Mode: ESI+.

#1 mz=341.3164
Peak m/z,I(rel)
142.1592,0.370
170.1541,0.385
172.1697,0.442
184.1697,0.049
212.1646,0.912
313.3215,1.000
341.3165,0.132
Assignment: Composition C20H41N2O2+; not identified further. Confidence 1.00. RT 623 s.
Annotated peaks: 341.3165: C20H41N2O2+ precursor; 313.3215: C19H41N2O+ loss of CO; 212.1646: C12H22NO2+; 184.1697: C11H22NO+; 172.1697: C10H22NO+; 170.1541: C10H20NO+; 142.1592: C9H20N+

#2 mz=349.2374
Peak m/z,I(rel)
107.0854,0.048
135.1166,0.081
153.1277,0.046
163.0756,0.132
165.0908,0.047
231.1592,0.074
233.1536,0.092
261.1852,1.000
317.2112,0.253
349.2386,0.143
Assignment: Composition C21H33O4+; not identified further. Confidence 1.00. RT 648 s.
Annotated peaks: 349.2386: C21H33O4+ precursor; 317.2112: C20H29O3+ loss of CH4O; 261.1852: C17H25O2+ loss of C4H8O2; 233.1536: C15H21O2+; 231.1592: C12H23O4+; 165.0908: C10H13O2+; 163.0756: C10H11O2+; 153.1277: C10H17O+; 135.1166: C10H15+; 107.0854: C8H11+

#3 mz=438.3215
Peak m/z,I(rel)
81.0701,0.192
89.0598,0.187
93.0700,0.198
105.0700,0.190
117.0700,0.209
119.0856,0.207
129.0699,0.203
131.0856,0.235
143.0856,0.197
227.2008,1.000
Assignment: Composition C25H44NO5+; not identified further. Confidence 0.99. RT 632 s.
Annotated peaks: 227.2008: C14H27O2+; 143.0856: C11H11+; 131.0856: C10H11+; 129.0699: C10H9+; 119.0856: C9H11+; 117.0700: C9H9+; 105.0700: C8H9+; 93.0700: C7H9+; 81.0701: C6H9+

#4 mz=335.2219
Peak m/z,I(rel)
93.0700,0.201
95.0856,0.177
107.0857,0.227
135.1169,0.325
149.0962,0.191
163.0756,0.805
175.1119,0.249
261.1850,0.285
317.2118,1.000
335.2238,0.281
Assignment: Composition C20H31O4+; not identified further. Confidence 1.00. RT 621 s.
Annotated peaks: 335.2238: C20H31O4+ precursor; 317.2118: C20H29O3+ loss of H2O; 261.1850: C17H25O2+ loss of C3H6O2; 175.1119: C12H15O+; 163.0756: C10H11O2+; 149.0962: C10H13O+; 135.1169: C10H15+; 107.0857: C8H11+; 95.0856: C7H11+; 93.0700: C7H9+

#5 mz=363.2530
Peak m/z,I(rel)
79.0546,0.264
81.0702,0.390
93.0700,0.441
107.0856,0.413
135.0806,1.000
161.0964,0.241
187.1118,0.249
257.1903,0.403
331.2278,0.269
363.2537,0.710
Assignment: Composition C22H35O4+; not identified further. Confidence 1.00. RT 653 s.
Annotated peaks: 363.2537: C22H35O4+ precursor; 331.2278: C21H31O3+ loss of CH4O; 257.1903: C18H25O+; 187.1118: C13H15O+; 161.0964: C11H13O+; 135.0806: C9H11O+; 107.0856: C8H11+; 93.0700: C7H9+; 81.0702: C6H9+; 79.0546: C6H7+

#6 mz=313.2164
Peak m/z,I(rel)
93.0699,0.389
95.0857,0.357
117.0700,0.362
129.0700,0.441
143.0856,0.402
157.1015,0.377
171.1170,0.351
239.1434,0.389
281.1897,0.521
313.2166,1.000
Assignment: Composition C21H29O2+; not identified further. Confidence 1.00. RT 620 s.
Annotated peaks: 313.2166: C21H29O2+ precursor; 281.1897: C20H25O+ loss of CH4O; 239.1434: C17H19O+ loss of C4H10O; 171.1170: C13H15+; 157.1015: C12H13+; 143.0856: C11H11+; 129.0700: C10H9+; 117.0700: C9H9+; 95.0857: C7H11+; 93.0699: C7H9+

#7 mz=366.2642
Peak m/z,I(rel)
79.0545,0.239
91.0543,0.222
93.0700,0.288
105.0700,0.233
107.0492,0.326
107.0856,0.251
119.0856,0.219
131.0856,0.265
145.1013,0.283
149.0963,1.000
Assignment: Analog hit: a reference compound | CC1CCC2(C)C(CC(O)C(O)C23CO3)C1(C)CCc1ccoc1 | [M+NH4]+ | delta +14.0157 | +CH2. (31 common, 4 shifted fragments) So [M+NH4]+ of C21H32O4. The scaffold is a hypothesis. RT 608 s.
Annotated peaks: 149.0963: C10H13O+; 145.1013: C11H13+; 131.0856: C10H11+; 119.0856: C9H11+; 107.0856: C8H11+; 107.0492: C7H7O+; 105.0700: C8H9+; 93.0700: C7H9+; 91.0543: C7H7+; 79.0545: C6H7+

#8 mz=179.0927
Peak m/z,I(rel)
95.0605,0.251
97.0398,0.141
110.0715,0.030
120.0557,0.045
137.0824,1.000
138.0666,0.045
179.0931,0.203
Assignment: Composition C8H11N4O+; not identified further. Confidence 1.00. RT 680 s.
Annotated peaks: 179.0931: C8H11N4O+ precursor; 138.0666: C6H8N3O+ loss of C2H3N; 137.0824: C6H9N4+ loss of C2H2O; 120.0557: C6H6N3+ loss of C2H5NO; 97.0398: C4H5N2O+ loss of C4H6N2; 95.0605: C5H7N2+ loss of C3H4N2O

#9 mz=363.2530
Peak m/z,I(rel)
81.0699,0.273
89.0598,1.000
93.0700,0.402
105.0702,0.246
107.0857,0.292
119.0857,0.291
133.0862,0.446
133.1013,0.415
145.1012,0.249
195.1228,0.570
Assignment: Likely formula C22H34O4 ([M+H]+, ion C22H35O4+). Confidence 0.94. RT 642 s.
Annotated peaks: 145.1012: C11H13+; 133.1013: C10H13+; 119.0857: C9H11+; 107.0857: C8H11+; 105.0702: C8H9+; 93.0700: C7H9+; 81.0699: C6H9+

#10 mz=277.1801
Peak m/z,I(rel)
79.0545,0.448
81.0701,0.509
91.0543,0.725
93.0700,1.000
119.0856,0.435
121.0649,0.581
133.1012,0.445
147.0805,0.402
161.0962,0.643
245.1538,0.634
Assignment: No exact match. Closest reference: 12,15-dihydroxy-7-methyl-8-oxabicyclo[11.3.0]hexadeca-2,10-dien-9-one, CC1CCCC=CC2CC(O)CC2C(O)C=CC(=O)O1 ([M+H-H2O]+ 263.1642), shifted by +14.0157 (+CH2). (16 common, 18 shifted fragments) That gives C17H25O3+. The scaffold is a hypothesis. RT 608 s.
Annotated peaks: 245.1538: C16H21O2+ loss of CH4O; 161.0962: C11H13O+; 147.0805: C10H11O+; 133.1012: C10H13+; 121.0649: C8H9O+; 119.0856: C9H11+; 93.0700: C7H9+; 91.0543: C7H7+; 81.0701: C6H9+; 79.0545: C6H7+

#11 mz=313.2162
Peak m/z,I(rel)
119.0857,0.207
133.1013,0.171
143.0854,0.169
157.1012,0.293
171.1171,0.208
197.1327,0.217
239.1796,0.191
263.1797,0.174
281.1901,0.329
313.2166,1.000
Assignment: Composition C21H29O2+; not identified further. Confidence 1.00. RT 640 s.
Annotated peaks: 313.2166: C21H29O2+ precursor; 281.1901: C20H25O+ loss of CH4O; 263.1797: C20H23+ loss of CH6O2; 239.1796: C18H23+ loss of C3H6O2; 197.1327: C15H17+; 171.1171: C13H15+; 157.1012: C12H13+; 143.0854: C11H11+; 133.1013: C10H13+; 119.0857: C9H11+

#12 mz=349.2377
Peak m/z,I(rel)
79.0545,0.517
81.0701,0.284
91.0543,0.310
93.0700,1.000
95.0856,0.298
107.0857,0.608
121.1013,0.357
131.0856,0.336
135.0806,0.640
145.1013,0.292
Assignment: Likely formula C21H32O4 ([M+H]+, ion C21H33O4+). Confidence 0.78. RT 608 s.
Annotated peaks: 145.1013: C11H13+; 135.0806: C9H11O+; 131.0856: C10H11+; 121.1013: C9H13+; 107.0857: C8H11+; 95.0856: C7H11+; 93.0700: C7H9+; 91.0543: C7H7+; 81.0701: C6H9+; 79.0545: C6H7+

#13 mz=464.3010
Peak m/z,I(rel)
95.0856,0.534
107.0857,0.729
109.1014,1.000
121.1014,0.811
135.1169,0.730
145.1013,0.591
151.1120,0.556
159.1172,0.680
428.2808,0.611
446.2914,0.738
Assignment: Composition C26H42NO6+; not identified further. Confidence 1.00. RT 594 s.
Annotated peaks: 446.2914: C26H40NO5+ loss of H2O; 428.2808: C26H38NO4+ loss of 2 H2O; 159.1172: C12H15+; 151.1120: C10H15O+; 145.1013: C11H13+; 135.1169: C10H15+; 121.1014: C9H13+; 109.1014: C8H13+; 107.0857: C8H11+; 95.0856: C7H11+

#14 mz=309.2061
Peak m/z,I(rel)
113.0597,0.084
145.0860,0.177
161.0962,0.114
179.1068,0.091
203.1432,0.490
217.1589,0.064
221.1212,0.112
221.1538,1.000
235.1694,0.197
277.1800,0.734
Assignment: Composition C18H29O4+; not identified further. Confidence 0.98. RT 629 s.
Annotated peaks: 277.1800: C17H25O3+ loss of CH4O; 235.1694: C15H23O2+ loss of C3H6O2; 221.1538: C14H21O2+ loss of C4H8O2; 217.1589: C15H21O+ loss of C3H8O3; 203.1432: C14H19O+; 179.1068: C11H15O2+; 161.0962: C11H13O+; 145.0860: C7H13O3+; 113.0597: C6H9O2+

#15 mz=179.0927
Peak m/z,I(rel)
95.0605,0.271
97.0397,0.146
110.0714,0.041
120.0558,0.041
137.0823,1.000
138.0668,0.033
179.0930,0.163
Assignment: Composition C8H11N4O+; not identified further. Confidence 1.00. RT 693 s.
Annotated peaks: 179.0930: C8H11N4O+ precursor; 137.0823: C6H9N4+ loss of C2H2O; 120.0558: C6H6N3+ loss of C2H5NO; 110.0714: C5H8N3+ loss of C3H3NO; 97.0397: C4H5N2O+ loss of C4H6N2; 95.0605: C5H7N2+ loss of C3H4N2O

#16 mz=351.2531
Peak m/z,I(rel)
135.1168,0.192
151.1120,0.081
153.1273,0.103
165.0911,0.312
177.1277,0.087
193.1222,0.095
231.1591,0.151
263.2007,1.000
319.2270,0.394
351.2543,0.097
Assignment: Likely formula C21H34O4 ([M+H]+, ion C21H35O4+). Confidence 0.90. RT 659 s.
Annotated peaks: 351.2543: C21H35O4+ precursor; 319.2270: C20H31O3+ loss of CH4O; 263.2007: C17H27O2+ loss of C4H8O2; 231.1591: C12H23O4+; 193.1222: C12H17O2+; 177.1277: C12H17O+; 165.0911: C10H13O2+; 153.1273: C10H17O+; 151.1120: C10H15O+; 135.1168: C10H15+

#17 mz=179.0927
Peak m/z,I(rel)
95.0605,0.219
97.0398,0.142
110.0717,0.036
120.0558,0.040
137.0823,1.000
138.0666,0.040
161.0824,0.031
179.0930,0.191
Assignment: Composition C8H11N4O+; not identified further. Confidence 0.96. RT 673 s.
Annotated peaks: 179.0930: C8H11N4O+ precursor; 137.0823: C6H9N4+ loss of C2H2O; 97.0398: C4H5N2O+ loss of C4H6N2; 95.0605: C5H7N2+ loss of C3H4N2O

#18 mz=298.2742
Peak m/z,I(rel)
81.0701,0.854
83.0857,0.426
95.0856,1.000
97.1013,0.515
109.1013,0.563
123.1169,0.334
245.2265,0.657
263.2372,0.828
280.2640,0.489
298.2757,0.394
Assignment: Composition C18H36NO2+; not identified further. Confidence 1.00. RT 626 s.
Annotated peaks: 298.2757: C18H36NO2+ precursor; 280.2640: C18H34NO+ loss of H2O; 263.2372: C18H31O+ loss of H2O + NH3; 245.2265: C18H29+ loss of 2 H2O + NH3; 123.1169: C9H15+; 109.1013: C8H13+; 97.1013: C7H13+; 95.0856: C7H11+; 83.0857: C6H11+; 81.0701: C6H9+

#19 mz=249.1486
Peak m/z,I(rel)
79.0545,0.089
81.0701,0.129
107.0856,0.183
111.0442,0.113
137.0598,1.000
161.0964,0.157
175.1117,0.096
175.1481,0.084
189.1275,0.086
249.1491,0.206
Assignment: Composition C15H21O3+; not identified further. Confidence 1.00. RT 611 s.
Annotated peaks: 249.1491: C15H21O3+ precursor; 189.1275: C13H17O+ loss of C2H4O2; 175.1481: C13H19+ loss of C2H2O3; 175.1117: C12H15O+ loss of C3H6O2; 161.0964: C11H13O+ loss of C4H8O2; 137.0598: C8H9O2+; 111.0442: C6H7O2+; 107.0856: C8H11+; 81.0701: C6H9+; 79.0545: C6H7+

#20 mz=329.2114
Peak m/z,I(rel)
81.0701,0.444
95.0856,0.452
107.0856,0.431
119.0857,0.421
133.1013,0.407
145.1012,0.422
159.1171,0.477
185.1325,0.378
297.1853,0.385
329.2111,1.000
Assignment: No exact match. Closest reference: FA 20:5;O ([M+H-H2O]+ 301.2162), shifted by +27.9949 (+CO). 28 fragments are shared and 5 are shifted. Ion formula C21H29O3+. The scaffold is a hypothesis. RT 619 s.
Annotated peaks: 329.2111: C21H29O3+ precursor; 185.1325: C14H17+; 159.1171: C12H15+; 145.1012: C11H13+; 133.1013: C10H13+; 119.0857: C9H11+; 107.0856: C8H11+; 95.0856: C7H11+; 81.0701: C6H9+

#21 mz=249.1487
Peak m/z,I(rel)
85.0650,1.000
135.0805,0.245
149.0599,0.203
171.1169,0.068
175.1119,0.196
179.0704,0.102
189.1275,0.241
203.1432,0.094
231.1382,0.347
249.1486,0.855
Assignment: Composition C15H21O3+; not identified further. Confidence 1.00. RT 580 s.
Annotated peaks: 249.1486: C15H21O3+ precursor; 231.1382: C15H19O2+ loss of H2O; 203.1432: C14H19O+ loss of CH2O2; 189.1275: C13H17O+ loss of C2H4O2; 179.0704: C10H11O3+ loss of C5H10; 175.1119: C12H15O+ loss of C3H6O2; 171.1169: C13H15+ loss of C2H6O3; 149.0599: C9H9O2+; 135.0805: C9H11O+; 85.0650: C5H9O+

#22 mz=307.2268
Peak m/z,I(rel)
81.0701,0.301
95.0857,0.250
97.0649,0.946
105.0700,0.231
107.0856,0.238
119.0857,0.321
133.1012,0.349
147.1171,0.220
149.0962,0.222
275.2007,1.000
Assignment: Composition C19H31O3+; not identified further. Confidence 1.00. RT 640 s.
Annotated peaks: 275.2007: C18H27O2+ loss of CH4O; 149.0962: C10H13O+; 147.1171: C11H15+; 133.1012: C10H13+; 119.0857: C9H11+; 107.0856: C8H11+; 105.0700: C8H9+; 97.0649: C6H9O+; 95.0857: C7H11+; 81.0701: C6H9+

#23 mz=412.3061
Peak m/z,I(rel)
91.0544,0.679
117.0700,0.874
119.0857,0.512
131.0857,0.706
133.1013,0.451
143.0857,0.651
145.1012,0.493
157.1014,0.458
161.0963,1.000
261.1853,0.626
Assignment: Likely formula C23H38O5 ([M+NH4]+, ion C23H42NO5+). Confidence 0.92. RT 619 s.
Annotated peaks: 161.0963: C11H13O+; 157.1014: C12H13+; 145.1012: C11H13+; 143.0857: C11H11+; 133.1013: C10H13+; 131.0857: C10H11+; 119.0857: C9H11+; 117.0700: C9H9+; 91.0544: C7H7+

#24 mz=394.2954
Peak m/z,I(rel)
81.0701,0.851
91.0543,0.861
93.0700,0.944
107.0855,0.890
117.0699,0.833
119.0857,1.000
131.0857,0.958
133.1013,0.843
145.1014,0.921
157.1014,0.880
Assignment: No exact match. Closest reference: 7-hydroxy-1,4a-dimethyl-9-oxo-7-propan-2-yl-2,3,4,4b,5,6,10,10a-octahydrophenanthrene-1-carboxylic acid, CC(C)C1(O)C=C2C(=O)CC3C(C)(C(=O)O)CCCC3(C)C2CC1 ([M+NH4]+ 352.2482), shifted by +42.0470 (+C3H6). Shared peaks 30, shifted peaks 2. Ion C23H40NO4+, neutral C23H36O4. Treat the relationship as a lead only. RT 609 s.
Annotated peaks: 157.1014: C12H13+; 145.1014: C11H13+; 133.1013: C10H13+; 131.0857: C10H11+; 119.0857: C9H11+; 117.0699: C9H9+; 107.0855: C8H11+; 93.0700: C7H9+; 91.0543: C7H7+; 81.0701: C6H9+

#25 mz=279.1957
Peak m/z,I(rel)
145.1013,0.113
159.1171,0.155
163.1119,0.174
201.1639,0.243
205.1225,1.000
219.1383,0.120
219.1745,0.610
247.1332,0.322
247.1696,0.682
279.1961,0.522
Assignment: Composition C17H27O3+; not identified further. Confidence 1.00. RT 607 s.
Annotated peaks: 279.1961: C17H27O3+ precursor; 247.1696: C16H23O2+ loss of CH4O; 219.1745: C15H23O+ loss of C2H4O2; 219.1383: C14H19O2+ loss of C3H8O; 205.1225: C13H17O2+ loss of C4H10O; 201.1639: C15H21+ loss of C2H6O3; 163.1119: C11H15O+; 159.1171: C12H15+; 145.1013: C11H13+

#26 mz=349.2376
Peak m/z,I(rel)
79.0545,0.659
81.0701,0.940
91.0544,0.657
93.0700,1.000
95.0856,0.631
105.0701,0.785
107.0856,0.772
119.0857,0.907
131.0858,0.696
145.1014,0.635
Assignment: Level 3: related to the [M+H]+ ion of Corticosterone, CC12CCC(=O)C=C1CCC1C2C(O)CC2(C)C(C(=O)CO)CCC12, with +H2 (+2.0157 Da). (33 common, 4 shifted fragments) Formula C21H32O4, [M+H]+. Treat the relationship as a lead only. RT 614 s.
Annotated peaks: 145.1014: C11H13+; 131.0858: C10H11+; 119.0857: C9H11+; 107.0856: C8H11+; 105.0701: C8H9+; 95.0856: C7H11+; 93.0700: C7H9+; 91.0544: C7H7+; 81.0701: C6H9+; 79.0545: C6H7+

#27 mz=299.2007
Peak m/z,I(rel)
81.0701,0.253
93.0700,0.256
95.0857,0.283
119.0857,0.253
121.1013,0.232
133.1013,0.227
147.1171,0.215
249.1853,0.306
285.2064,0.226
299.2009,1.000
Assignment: Composition C20H27O2+; not identified further. Confidence 1.00. RT 623 s.
Annotated peaks: 299.2009: C20H27O2+ precursor; 249.1853: C16H25O2+ loss of C4H2; 147.1171: C11H15+; 133.1013: C10H13+; 121.1013: C9H13+; 119.0857: C9H11+; 95.0857: C7H11+; 93.0700: C7H9+; 81.0701: C6H9+

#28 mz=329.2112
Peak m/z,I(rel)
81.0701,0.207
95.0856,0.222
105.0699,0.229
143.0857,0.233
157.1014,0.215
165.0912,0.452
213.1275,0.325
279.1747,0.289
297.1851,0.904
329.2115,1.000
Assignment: Composition C21H29O3+; not identified further. Confidence 1.00. RT 631 s.
Annotated peaks: 329.2115: C21H29O3+ precursor; 297.1851: C20H25O2+ loss of CH4O; 279.1747: C20H23O+ loss of CH6O2; 213.1275: C15H17O+; 165.0912: C10H13O2+; 157.1014: C12H13+; 143.0857: C11H11+; 105.0699: C8H9+; 95.0856: C7H11+; 81.0701: C6H9+

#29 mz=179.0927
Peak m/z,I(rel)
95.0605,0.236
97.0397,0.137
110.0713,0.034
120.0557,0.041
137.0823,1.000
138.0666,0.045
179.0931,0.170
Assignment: Composition C8H11N4O+; not identified further. Confidence 0.96. RT 688 s.
Annotated peaks: 179.0931: C8H11N4O+ precursor; 138.0666: C6H8N3O+ loss of C2H3N; 137.0823: C6H9N4+ loss of C2H2O; 120.0557: C6H6N3+ loss of C2H5NO; 97.0397: C4H5N2O+ loss of C4H6N2; 95.0605: C5H7N2+ loss of C3H4N2O

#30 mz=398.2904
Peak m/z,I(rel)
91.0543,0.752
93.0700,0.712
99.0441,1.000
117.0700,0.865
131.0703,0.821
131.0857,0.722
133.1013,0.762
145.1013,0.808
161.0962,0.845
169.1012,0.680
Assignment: Likely formula C22H36O5 ([M+NH4]+, ion C22H40NO5+). Confidence 0.95. RT 592 s.
Annotated peaks: 169.1012: C13H13+; 161.0962: C11H13O+; 145.1013: C11H13+; 133.1013: C10H13+; 131.0857: C10H11+; 131.0703: C6H11O3+; 117.0700: C9H9+; 99.0441: C5H7O2+; 93.0700: C7H9+; 91.0543: C7H7+

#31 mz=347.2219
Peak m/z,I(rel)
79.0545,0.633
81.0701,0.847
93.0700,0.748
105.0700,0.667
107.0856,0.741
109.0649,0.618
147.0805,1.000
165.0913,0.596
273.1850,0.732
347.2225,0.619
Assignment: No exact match. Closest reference: 5-[2-(furan-3-yl)ethyl]-8a-(hydroxymethyl)-5,6-dimethyl-3,4,4a,6,7,8-hexahydronaphthalene-1-carboxylic acid, CC1CCC2(CO)C(C(=O)O)=CCCC2C1(C)CCc1ccoc1 ([M+H]+ 333.2060), shifted by +14.0157 (+CH2). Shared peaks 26, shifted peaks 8. Formula C21H30O4, [M+H]+. The formula is firmer than the structure. RT 622 s.
Annotated peaks: 347.2225: C21H31O4+ precursor; 165.0913: C10H13O2+; 147.0805: C10H11O+; 109.0649: C7H9O+; 107.0856: C8H11+; 105.0700: C8H9+; 93.0700: C7H9+; 81.0701: C6H9+; 79.0545: C6H7+

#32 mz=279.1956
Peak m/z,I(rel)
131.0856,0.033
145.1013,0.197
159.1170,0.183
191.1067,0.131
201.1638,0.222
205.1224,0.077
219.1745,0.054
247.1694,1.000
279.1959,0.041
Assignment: Composition C17H27O3+; not identified further. Confidence 1.00. RT 616 s.
Annotated peaks: 279.1959: C17H27O3+ precursor; 247.1694: C16H23O2+ loss of CH4O; 219.1745: C15H23O+ loss of C2H4O2; 205.1224: C13H17O2+ loss of C4H10O; 201.1638: C15H21+ loss of C2H6O3; 191.1067: C12H15O2+ loss of C5H12O; 159.1170: C12H15+; 145.1013: C11H13+

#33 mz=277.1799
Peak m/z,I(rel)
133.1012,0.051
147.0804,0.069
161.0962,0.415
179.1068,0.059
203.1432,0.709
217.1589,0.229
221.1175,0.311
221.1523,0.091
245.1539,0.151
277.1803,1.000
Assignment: Composition C17H25O3+; not identified further. Confidence 1.00. RT 628 s.
Annotated peaks: 277.1803: C17H25O3+ precursor; 245.1539: C16H21O2+ loss of CH4O; 221.1175: C13H17O3+ loss of C4H8; 217.1589: C15H21O+ loss of C2H4O2; 203.1432: C14H19O+ loss of C3H6O2; 179.1068: C11H15O2+ loss of C6H10O; 161.0962: C11H13O+; 147.0804: C10H11O+; 133.1012: C10H13+

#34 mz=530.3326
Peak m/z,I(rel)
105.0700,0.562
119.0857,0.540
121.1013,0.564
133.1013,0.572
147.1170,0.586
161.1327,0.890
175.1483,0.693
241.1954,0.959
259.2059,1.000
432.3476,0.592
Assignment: Likely formula C27H44O9 ([M+NH4]+, ion C27H48NO9+). Confidence 0.97. RT 578 s.
Annotated peaks: 259.2059: C18H27O+; 241.1954: C18H25+; 175.1483: C13H19+; 161.1327: C12H17+; 147.1170: C11H15+; 133.1013: C10H13+; 121.1013: C9H13+; 119.0857: C9H11+; 105.0700: C8H9+

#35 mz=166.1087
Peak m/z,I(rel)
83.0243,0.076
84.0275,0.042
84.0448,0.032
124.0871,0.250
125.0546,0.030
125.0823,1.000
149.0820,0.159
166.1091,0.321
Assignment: Composition C7H12N5+; not identified further. Confidence 1.00. RT 688 s.
Annotated peaks: 166.1091: C7H12N5+ precursor; 149.0820: C7H9N4+ loss of NH3; 125.0823: C5H9N4+ loss of C2H3N; 124.0871: C6H10N3+ loss of CH2N2

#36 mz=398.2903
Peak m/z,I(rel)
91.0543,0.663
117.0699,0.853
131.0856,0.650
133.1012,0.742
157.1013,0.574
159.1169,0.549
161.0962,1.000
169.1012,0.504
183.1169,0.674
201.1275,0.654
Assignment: Likely formula C22H36O5 ([M+NH4]+, ion C22H40NO5+). Confidence 0.80. RT 584 s.
Annotated peaks: 201.1275: C14H17O+; 183.1169: C14H15+; 169.1012: C13H13+; 161.0962: C11H13O+; 159.1169: C12H15+; 157.1013: C12H13+; 133.1012: C10H13+; 131.0856: C10H11+; 117.0699: C9H9+; 91.0543: C7H7+

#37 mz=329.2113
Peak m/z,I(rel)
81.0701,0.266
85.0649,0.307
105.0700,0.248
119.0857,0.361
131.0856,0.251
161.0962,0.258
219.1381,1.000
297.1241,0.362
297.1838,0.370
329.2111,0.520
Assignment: Composition C21H29O3+; not identified further. Confidence 1.00. RT 626 s.
Annotated peaks: 329.2111: C21H29O3+ precursor; 219.1381: C14H19O2+; 161.0962: C11H13O+; 131.0856: C10H11+; 119.0857: C9H11+; 105.0700: C8H9+; 85.0649: C5H9O+; 81.0701: C6H9+

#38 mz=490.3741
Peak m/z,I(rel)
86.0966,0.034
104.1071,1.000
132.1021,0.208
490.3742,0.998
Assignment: Composition C26H52NO7+; not identified further. Confidence 0.99. RT 601 s.
Annotated peaks: 490.3742: C26H52NO7+ precursor; 132.1021: C6H14NO2+; 104.1071: C5H14NO+

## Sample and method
Source given for the study: Ocean Environmental Samples
Mass spectrometer: Q Exactive
Method: Q Exactive
Title: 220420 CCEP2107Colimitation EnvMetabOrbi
Keywords: Ocean
MassIVE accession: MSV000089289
